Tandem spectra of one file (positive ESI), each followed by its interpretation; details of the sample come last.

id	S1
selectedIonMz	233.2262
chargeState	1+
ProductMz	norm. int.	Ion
233.2260	73	precursor
215.1796	8
173.1323	8
151.1482	13	C11H19+ loss of C6H10
149.1324	32	C11H17+ loss of C6H12
145.1010	11
137.1322	8	C10H17+ loss of C7H12
135.1167	96	C10H15+ loss of C7H14
131.0855	12
121.1011	100	C9H13+
119.0852	13	C9H11+
109.1011	24	C8H13+
107.0855	30	C8H11+
105.0700	12	C8H9+
95.0855	59	C7H11+
93.0699	41	C7H9+
91.0541	9	C7H7+
83.0854	9	C6H11+
81.0700	59	C6H9+
79.0544	26	C6H7+
69.0702	14	C5H9+
67.0545	50	C5H7+
END
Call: The ion is C17H29+. Confidence 1.00. Retention time: 5.3 min.

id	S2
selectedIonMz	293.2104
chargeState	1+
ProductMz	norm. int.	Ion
293.2104	100	precursor
275.2001	44	C18H27O2+ loss of H2O
223.1328	31	C13H19O3+ loss of C5H10
177.1273	31	C12H17O+
163.1116	34	C11H15O+
159.1168	14	C12H15+
151.1117	83	C10H15O+
149.0961	30	C10H13O+
145.1011	16	C11H13+
119.0854	15	C9H11+
109.1011	18	C8H13+
107.0855	18	C8H11+
99.0804	17	C6H11O+
95.0855	22	C7H11+
95.0491	80	C6H7O+
93.0698	19	C7H9+
83.0856	18	C6H11+
81.0700	26	C6H9+
79.0544	15	C6H7+
71.0858	22	C5H11+
67.0545	20	C5H7+
55.0547	16	C4H7+
END
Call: The ion is C18H29O3+. Confidence 1.00. Retention time: 5.2 min.

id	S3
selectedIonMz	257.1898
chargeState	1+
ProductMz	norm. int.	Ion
257.1894	100	precursor
239.1793	30	C18H23+ loss of H2O
201.1637	18	C15H21+ loss of C3H4O
187.1479	20	C14H19+ loss of C4H6O
185.1322	20	C14H17+ loss of C4H8O
183.1169	19	C14H15+ loss of C4H10O
173.1329	18	C13H17+ loss of C5H8O
171.1165	19	C13H15+ loss of C5H10O
159.1168	30	C12H15+ loss of C6H10O
157.1012	22	C12H13+
147.1165	28	C11H15+
145.1011	67	C11H13+
133.1009	18	C10H13+
131.0854	35	C10H11+
121.1010	17	C9H13+
119.0856	18	C9H11+
109.1013	19	C8H13+
107.0854	14	C8H11+
105.0698	17	C8H9+
95.0854	31	C7H11+
81.0700	25	C6H9+
67.0545	15	C5H7+
END
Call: The ion is C18H25O+. Confidence 1.00. Retention time: 5.1 min.

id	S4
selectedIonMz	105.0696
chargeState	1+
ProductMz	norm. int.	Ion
105.0698	100	precursor
103.0542	15
95.0491	3
79.0544	23	C6H7+ loss of C2H2
60.0812	2
58.0655	1
53.0391	1	C4H5+ loss of C4H4
END
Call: The ion is C8H9+. Confidence 1.00. Retention time: 5.1 min.

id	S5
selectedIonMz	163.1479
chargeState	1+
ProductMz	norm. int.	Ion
163.1481	98	precursor
145.1011	10
135.1166	21	C10H15+ loss of C2H4
135.0801	5
121.1011	45	C9H13+ loss of C3H6
121.0648	7
120.0887	10
119.0855	10	C9H11+ loss of C3H8
117.0700	5
107.0855	100	C8H11+ loss of C4H8
107.0490	10
106.0731	6
105.0698	10	C8H9+ loss of C4H10
95.0854	23	C7H11+ loss of C5H8
93.0698	44	C7H9+ loss of C5H10
91.0541	11	C7H7+ loss of C5H12
83.0855	7	C6H11+ loss of C6H8
81.0700	27	C6H9+ loss of C6H10
79.0543	21	C6H7+ loss of C6H12
69.0701	19	C5H9+ loss of C7H10
67.0546	8	C5H7+ loss of C7H12
55.0547	5	C4H7+
END
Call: The ion is C12H19+. Confidence 1.00. Retention time: 5.0 min.

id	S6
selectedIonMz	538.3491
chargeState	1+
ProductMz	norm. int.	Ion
538.3514	8	precursor
520.3394	5	C26H51NO7P+ loss of H2O
184.0733	100	C5H15NO4P+
124.9998	7	C2H6O4P+
104.1069	84	C5H14NO+
86.0965	20	C5H12N+
60.0812	6	C3H10N+
END
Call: [M+H]+ of LPC 18:1;O, C26H52NO8P. Confidence 0.91. Retention time: 5.1 min.

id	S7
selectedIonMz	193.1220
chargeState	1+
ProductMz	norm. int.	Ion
193.1221	100	precursor
175.1483	19
175.1115	20	C12H15O+ loss of H2O
151.1115	12	C10H15O+ loss of C2H2O
147.1167	27	C11H15+ loss of CH2O2
135.1168	13	C10H15+ loss of C2H2O2
135.0439	38	C8H7O2+ loss of C4H10
133.1011	39	C10H13+ loss of C2H4O2
133.0647	14	C9H9O+ loss of C3H8O
131.0856	11	C10H11+ loss of C2H6O2
119.0856	22	C9H11+ loss of C3H6O2
109.1012	11	C8H13+ loss of C4H4O2
107.0854	23	C8H11+ loss of C4H6O2
105.0698	27	C8H9+ loss of C4H8O2
95.0854	17	C7H11+ loss of C5H6O2
95.0491	30	C6H7O+ loss of C6H10O
93.0698	28	C7H9+
91.0541	27	C7H7+
81.0700	25	C6H9+
81.0336	41	C5H5O+
79.0543	18	C6H7+
67.0546	15	C5H7+
END
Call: The ion is C12H17O2+. Confidence 0.99. Retention time: 5.1 min.

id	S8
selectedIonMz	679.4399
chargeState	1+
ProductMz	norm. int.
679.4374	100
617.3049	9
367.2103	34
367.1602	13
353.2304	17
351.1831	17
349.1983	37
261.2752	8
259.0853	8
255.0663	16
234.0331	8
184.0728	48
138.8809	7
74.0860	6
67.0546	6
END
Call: Unassigned. Retention time: 5.3 min.

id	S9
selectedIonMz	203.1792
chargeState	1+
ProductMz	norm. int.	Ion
203.1794	100	precursor
175.1483	14	C13H19+ loss of C2H4
161.1324	20	C12H17+ loss of C3H6
159.1166	3	C12H15+ loss of C3H8
147.1168	38	C11H15+ loss of C4H8
145.1008	3	C11H13+ loss of C4H10
133.1011	38	C10H13+ loss of C5H10
123.1165	3	C9H15+ loss of C6H8
121.1011	14	C9H13+ loss of C6H10
119.0855	35	C9H11+ loss of C6H12
109.1012	24	C8H13+ loss of C7H10
107.0855	16	C8H11+ loss of C7H12
105.0698	20	C8H9+ loss of C7H14
97.1013	3	C7H13+
95.0855	46	C7H11+
93.0699	6	C7H9+
91.0543	4	C7H7+
83.0855	4	C6H11+
81.0700	12	C6H9+
69.0701	6	C5H9+
67.0545	6	C5H7+
55.0547	3	C4H7+
END
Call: The ion is C15H23+. Confidence 1.00. Retention time: 5.1 min.

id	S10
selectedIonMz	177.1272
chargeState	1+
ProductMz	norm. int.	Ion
177.1273	100	precursor
159.1169	21	C12H15+ loss of H2O
149.1324	12	C11H17+ loss of CO
145.0284	16
135.1167	6	C10H15+ loss of C2H2O
133.1012	8	C10H13+ loss of C2H4O
131.0854	12	C10H11+ loss of C2H6O
121.1011	14	C9H13+ loss of C3H4O
117.0698	14	C9H9+ loss of C3H8O
117.0335	6
107.0855	15	C8H11+ loss of C4H6O
107.0490	4	C7H7O+ loss of C5H10
105.0699	6	C8H9+ loss of C4H8O
95.0855	10	C7H11+ loss of C5H6O
95.0491	4	C6H7O+ loss of C6H10
93.0698	40	C7H9+ loss of C5H8O
91.0542	16	C7H7+ loss of C5H10O
83.0856	9	C6H11+ loss of C6H6O
81.0700	20	C6H9+ loss of C6H8O
79.0544	18	C6H7+ loss of C6H10O
69.0702	4	C5H9+
67.0546	16	C5H7+
END
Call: The ion is C12H17O+. Confidence 1.00. Retention time: 5.3 min.

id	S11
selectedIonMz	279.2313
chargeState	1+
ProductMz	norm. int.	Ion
279.2312	56	precursor
261.2210	11	C18H29O+ loss of H2O
149.1325	10	C11H17+
147.1167	13	C11H15+
137.1323	15	C10H17+
135.1167	17	C10H15+
133.1010	10	C10H13+
123.1167	25	C9H15+
121.1011	20	C9H13+
109.1011	41	C8H13+
107.0854	17	C8H11+
99.0803	13	C6H11O+
95.0855	88	C7H11+
93.0698	20	C7H9+
83.0856	10	C6H11+
81.0700	100	C6H9+
79.0543	12	C6H7+
71.0858	15	C5H11+
69.0701	16	C5H9+
67.0545	71	C5H7+
57.0703	10	C4H9+
55.0547	9	C4H7+
END
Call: The ion is C18H31O2+. Class: Fatty Acyls. Confidence 1.00. Retention time: 5.1 min.

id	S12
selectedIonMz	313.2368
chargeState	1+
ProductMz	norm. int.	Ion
294.2144	37
277.2163	50	C18H29O2+ loss of 2 H2O
141.1272	31	C9H17O+
133.1011	32	C10H13+
121.1008	39	C9H13+
119.0853	58	C9H11+
113.0959	60	C7H13O+
109.1010	59	C8H13+
107.0854	45	C8H11+
97.1011	28	C7H13+
95.0855	100	C7H11+
93.0698	82	C7H9+
91.0543	36	C7H7+
85.1012	55	C6H13+
83.0855	40	C6H11+
81.0701	90	C6H9+
79.0543	36	C6H7+
71.0859	53	C5H11+
69.0702	40	C5H9+
67.0545	58	C5H7+
57.0704	60	C4H9+
55.0547	34	C4H7+
END
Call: The ion is C18H33O4+. Confidence 1.00. Retention time: 5.2 min.

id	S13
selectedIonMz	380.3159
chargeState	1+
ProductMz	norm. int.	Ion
380.3170	100	precursor
335.2199	35
319.1349	19
203.1790	17	C15H23+
195.0986	27
161.1322	22	C12H17+
147.1171	37	C11H15+
135.1164	17	C10H15+
133.1012	29	C10H13+
121.1011	32	C9H13+
119.0856	43	C9H11+
109.1012	26	C8H13+
107.0856	39	C8H11+
105.0698	24	C8H9+
95.0855	46	C7H11+
93.0700	40	C7H9+
91.0542	18	C7H7+
81.0699	33	C6H9+
79.0543	28	C6H7+
69.0701	20	C5H9+
67.0547	32	C5H7+
55.0547	16	C4H7+
END
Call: The ion is C23H42NO3+. Confidence 0.99. Retention time: 5.1 min.

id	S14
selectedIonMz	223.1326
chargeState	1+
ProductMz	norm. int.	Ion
223.1322	50	precursor
166.1226	18
163.1482	13
163.1118	16	C11H15O+ loss of C2H4O2
145.1010	16	C11H13+ loss of C2H6O3
135.1167	14	C10H15+ loss of C3H4O3
123.0802	16	C8H11O+
121.1012	22	C9H13+
121.0645	12	C8H9O+
109.1015	23	C8H13+
107.0855	25	C8H11+
107.0492	12	C7H7O+
105.0699	14	C8H9+
97.0648	13	C6H9O+
95.0856	62	C7H11+
95.0491	100	C6H7O+
93.0698	32	C7H9+
81.0700	53	C6H9+
81.0335	21	C5H5O+
79.0544	22	C6H7+
69.0701	13	C5H9+
67.0545	26	C5H7+
END
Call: Likely formula C13H18O3 ([M+H]+, ion C13H19O3+). Confidence 0.74. Retention time: 5.4 min.

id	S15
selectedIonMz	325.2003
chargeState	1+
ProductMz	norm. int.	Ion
325.1980	31	precursor
306.2079	17
289.1798	30	C18H25O3+ loss of 2 H2O
271.1690	15	C18H23O2+ loss of 3 H2O
261.1841	15	C17H25O2+ loss of CH2O2 + H2O
145.1008	14	C11H13+
137.0958	15	C9H13O+
125.0964	16	C8H13O+
121.1009	18	C9H13+
119.0856	14	C9H11+
109.1011	20	C8H13+
107.0853	20	C8H11+
105.0699	16	C8H9+
97.1013	17	C7H13+
97.0648	100	C6H9O+
95.0856	39	C7H11+
93.0697	17	C7H9+
91.0541	16	C7H7+
81.0700	26	C6H9+
69.0702	26	C5H9+
67.0546	23	C5H7+
55.0183	28	C3H3O+
END
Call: The ion is C18H29O5+. Confidence 0.99. Retention time: 5.2 min.

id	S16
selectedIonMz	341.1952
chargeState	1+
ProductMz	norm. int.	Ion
189.1114	26	C9H17O4+
153.0906	36	C9H13O2+
137.0961	42	C9H13O+
125.0960	74	C8H13O+
121.1010	25	C9H13+
119.0853	20	C9H11+
111.0803	36	C7H11O+
109.1012	34	C8H13+
107.0854	30	C8H11+
97.1010	35	C7H13+
95.0854	100	C7H11+
93.0699	43	C7H9+
85.0647	43	C5H9O+
83.0857	26	C6H11+
83.0491	19	C5H7O+
81.0699	38	C6H9+
79.0542	20	C6H7+
71.0857	20	C5H11+
67.0544	35	C5H7+
57.0704	29	C4H9+
55.0546	21	C4H7+
55.0182	19	C3H3O+
END
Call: Tentative composition C18H29O6+. Possibly formed in the source. Confidence 0.68. Retention time: 5.0 min.

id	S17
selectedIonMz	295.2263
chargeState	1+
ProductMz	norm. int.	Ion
295.2250	100	precursor
277.2157	98	C18H29O2+ loss of H2O
165.1273	19	C11H17O+
151.1117	36	C10H15O+
137.0960	37	C9H13O+
135.1167	24	C10H15+
133.1012	23	C10H13+
121.1011	31	C9H13+
119.0855	27	C9H11+
109.1011	34	C8H13+
107.0855	30	C8H11+
99.0804	24	C6H11O+
97.1012	22	C7H13+
95.0855	55	C7H11+
95.0491	24	C6H7O+
93.0698	42	C7H9+
83.0856	20	C6H11+
81.0700	45	C6H9+
79.0544	26	C6H7+
71.0858	29	C5H11+
69.0701	32	C5H9+
67.0545	41	C5H7+
END
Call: The ion is C18H31O3+. Confidence 1.00. Retention time: 5.1 min.

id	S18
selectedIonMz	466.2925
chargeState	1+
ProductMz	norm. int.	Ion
466.2910	18	precursor
448.2829	4	C22H43NO6P+ loss of H2O
184.0732	100	C5H15NO4P+
124.9997	4	C2H6O4P+
104.1069	84	C5H14NO+
95.0854	5	C7H11+
93.0700	4	C7H9+
86.0965	22	C5H12N+
81.0700	5	C6H9+
79.0545	4	C6H7+
60.0812	6	C3H10N+
55.0547	4	C4H7+
END
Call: Fragments are those of a lysophosphatidylcholine. Mass fits LPC 14:1, C22H44NO7P, as [M+H]+. Retention time: 5.3 min.

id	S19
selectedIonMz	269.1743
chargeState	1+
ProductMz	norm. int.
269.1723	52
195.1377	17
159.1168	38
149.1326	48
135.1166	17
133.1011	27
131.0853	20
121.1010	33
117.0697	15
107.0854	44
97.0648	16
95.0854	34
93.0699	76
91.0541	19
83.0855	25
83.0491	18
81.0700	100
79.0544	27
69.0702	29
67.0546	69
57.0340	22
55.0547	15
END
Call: Not annotated. Retention time: 5.2 min.

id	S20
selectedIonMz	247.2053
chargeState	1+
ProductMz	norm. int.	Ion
247.2054	56	precursor
230.1981	7
229.1950	100	C17H25+ loss of H2O
189.1637	9	C14H21+ loss of C3H6O
187.1483	8	C14H19+ loss of C3H8O
173.1324	14	C13H17+ loss of C4H10O
159.1169	13	C12H15+ loss of C5H12O
147.1169	8	C11H15+
145.1010	8	C11H13+
135.1166	11	C10H15+
133.1012	16	C10H13+
131.0855	6	C10H11+
121.1012	15	C9H13+
119.0857	11	C9H11+
109.1012	10	C8H13+
107.0854	14	C8H11+
105.0698	6	C8H9+
95.0855	15	C7H11+
93.0698	10	C7H9+
81.0700	11	C6H9+
79.0544	5	C6H7+
67.0545	6	C5H7+
END
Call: The ion is C17H27O+. Confidence 1.00. Retention time: 5.1 min.

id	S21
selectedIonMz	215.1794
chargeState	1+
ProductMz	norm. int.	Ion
215.1794	100	precursor
187.1474	7	C14H19+ loss of C2H4
184.0925	7
173.1323	21	C13H17+ loss of C3H6
171.1167	4	C13H15+ loss of C3H8
159.1169	31	C12H15+ loss of C4H8
157.1009	3	C12H13+ loss of C4H10
145.1011	23	C11H13+ loss of C5H10
133.1011	7	C10H13+ loss of C6H10
131.0854	18	C10H11+ loss of C6H12
121.1010	7	C9H13+ loss of C7H10
119.0853	8	C9H11+ loss of C7H12
117.0697	5	C9H9+ loss of C7H14
109.1012	6	C8H13+
107.0855	10	C8H11+
105.0699	7	C8H9+
95.0856	9	C7H11+
93.0698	5	C7H9+
86.0965	3
81.0699	6	C6H9+
79.0543	6	C6H7+
69.0701	3	C5H9+
END
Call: Formula only (level 4): ion C16H23+; adduct uncertain. Retention time: 5.2 min.

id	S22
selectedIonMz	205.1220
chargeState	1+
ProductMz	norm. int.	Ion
205.1222	100	precursor
187.1479	10
187.1118	7	C13H15O+ loss of H2O
163.0755	6	C10H11O2+ loss of C3H6
159.1170	8	C12H15+ loss of CH2O2
149.0597	6	C9H9O2+ loss of C4H8
147.1165	9	C11H15+ loss of C2H2O2
145.1013	11	C11H13+ loss of C2H4O2
145.0647	40	C10H9O+ loss of C3H8O
135.0438	8	C8H7O2+ loss of C5H10
133.0653	6	C9H9O+ loss of C4H8O
121.1012	9	C9H13+ loss of C4H4O2
121.0644	7	C8H9O+ loss of C5H8O
121.0283	25	C7H5O2+ loss of C6H12
117.0694	8	C9H9+ loss of C4H8O2
113.9634	8
107.0853	10	C8H11+ loss of C5H6O2
107.0490	15	C7H7O+ loss of C6H10O
105.0699	9	C8H9+
95.0855	9	C7H11+
93.0698	9	C7H9+
81.0699	8	C6H9+
END
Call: The ion is C13H17O2+. Confidence 0.99. Retention time: 5.1 min.

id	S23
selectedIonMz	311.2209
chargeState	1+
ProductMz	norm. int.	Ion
311.2202	21	precursor
293.2104	100	C18H29O3+ loss of H2O
275.1999	30	C18H27O2+ loss of 2 H2O
195.1378	20	C12H19O2+
163.1115	44	C11H15O+
151.1117	19	C10H15O+
139.1116	53	C9H15O+
125.0960	25	C8H13O+
109.1011	41	C8H13+
107.0855	21	C8H11+
99.0804	34	C6H11O+
97.1011	24	C7H13+
95.0855	23	C7H11+
95.0491	24	C6H7O+
93.0698	23	C7H9+
83.0856	28	C6H11+
83.0492	16	C5H7O+
81.0700	31	C6H9+
79.0543	16	C6H7+
71.0858	41	C5H11+
67.0545	39	C5H7+
55.0547	21	C4H7+
END
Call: The ion is C18H31O4+. Confidence 1.00. Retention time: 5.2 min.

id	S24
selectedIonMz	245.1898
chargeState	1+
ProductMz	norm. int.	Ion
245.1898	100	precursor
227.1796	36	C17H23+ loss of H2O
189.1119	14
187.1481	15	C14H19+ loss of C3H6O
185.1326	10	C14H17+ loss of C3H8O
171.1162	10	C13H15+ loss of C4H10O
159.1166	15	C12H15+ loss of C5H10O
147.1166	16	C11H15+ loss of C6H10O
145.1011	15	C11H13+
133.1010	15	C10H13+
131.0858	11	C10H11+
125.0961	24	C8H13O+
121.1010	12	C9H13+
119.0853	9	C9H11+
109.1011	9	C8H13+
107.0855	16	C8H11+
97.1011	22	C7H13+
95.0854	16	C7H11+
93.0699	14	C7H9+
81.0700	15	C6H9+
67.0545	9	C5H7+
55.0547	9	C4H7+
END
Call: The ion is C17H25O+. Confidence 1.00. Retention time: 5.1 min.

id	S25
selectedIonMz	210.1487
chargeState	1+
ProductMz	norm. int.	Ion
210.1487	58	precursor
193.1415	5
192.1381	100	C12H18NO+ loss of H2O
174.1274	5	C12H16N+ loss of 2 H2O
164.1434	67	C11H18N+ loss of CH2O2
150.0912	16	C9H12NO+ loss of C3H8O
147.1168	6	C11H15+ loss of CH5NO2
140.0705	46	C7H10NO2+ loss of C5H10
137.0836	10	C8H11NO+•
136.0756	5	C8H10NO+ loss of C4H10O
122.0964	9	C8H12N+ loss of C4H8O2
121.1010	6	C9H13+ loss of C3H7NO2
119.0854	7	C9H11+ loss of C3H9NO2
107.0855	5	C8H11+
105.0698	7	C8H9+
96.0808	6	C6H10N+
95.0855	9	C7H11+
94.0651	10	C6H8N+
93.0699	7	C7H9+
81.0700	13	C6H9+
81.0336	7	C5H5O+
67.0545	7	C5H7+
END
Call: Likely formula C12H19NO2 ([M+H]+, ion C12H20NO2+). Confidence 0.82. Retention time: 5.2 min.

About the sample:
Source given for the study: C57BL/6N
Instrument: Q Exactive
Time: pre sleep deprivation
Material: control food
Method: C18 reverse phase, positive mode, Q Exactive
Extract: methanol-water (1:1)
Latitude and longitude as deposited: 42.06 N, 87.67 W
Data set: ONR Primary - Stool
